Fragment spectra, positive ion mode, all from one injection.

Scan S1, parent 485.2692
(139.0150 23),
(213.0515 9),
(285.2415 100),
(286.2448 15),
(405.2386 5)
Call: Unassigned. Eluted at 8.7 min.

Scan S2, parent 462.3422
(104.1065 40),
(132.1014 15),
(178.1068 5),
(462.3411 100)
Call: Composition C24H48NO7+; not identified further. Confidence 0.90. Eluted at 8.5 min.
Peak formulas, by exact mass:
  m/z 104.1065 C5H14NO+
  m/z 132.1014 C6H14NO2+
  m/z 178.1068 C7H16NO4+
  m/z 462.3411 precursor

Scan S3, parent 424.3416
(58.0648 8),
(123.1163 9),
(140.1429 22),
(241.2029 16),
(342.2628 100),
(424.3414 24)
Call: Composition C25H46NO4+; not identified further. Likely class: Fatty Acyls. Confidence 0.99. Eluted at 5.1 min.
Peak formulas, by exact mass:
  m/z 58.0648 C3H8N+
  m/z 123.1163 C9H15+
  m/z 140.1429 C9H18N+
  m/z 342.2628 C19H36NO4+ (loss of C6H10)
  m/z 424.3414 precursor

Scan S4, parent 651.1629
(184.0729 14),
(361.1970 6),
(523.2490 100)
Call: Formula only (level 4): C27H30BrF3N8O3, [M+H]+. Eluted at 7.6 min.
Peak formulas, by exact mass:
  m/z 523.2490 C27H31F2N7O2+•

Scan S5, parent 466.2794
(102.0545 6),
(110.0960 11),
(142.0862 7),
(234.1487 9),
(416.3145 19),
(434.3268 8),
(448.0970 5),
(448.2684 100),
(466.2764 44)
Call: Ion formula probably C25H40NO7+. Confidence 0.70. Eluted at 6.7 min.
Peak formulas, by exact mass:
  m/z 102.0545 C4H8NO2+
  m/z 110.0960 C7H12N+
  m/z 142.0862 C7H12NO2+
  m/z 234.1487 C14H20NO2+
  m/z 448.2684 C25H38NO6+ (loss of H2O)
  m/z 466.2764 precursor

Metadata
Source given for the study: environmental samples
Acquired on: LTQ Orbitrap Elite
Material: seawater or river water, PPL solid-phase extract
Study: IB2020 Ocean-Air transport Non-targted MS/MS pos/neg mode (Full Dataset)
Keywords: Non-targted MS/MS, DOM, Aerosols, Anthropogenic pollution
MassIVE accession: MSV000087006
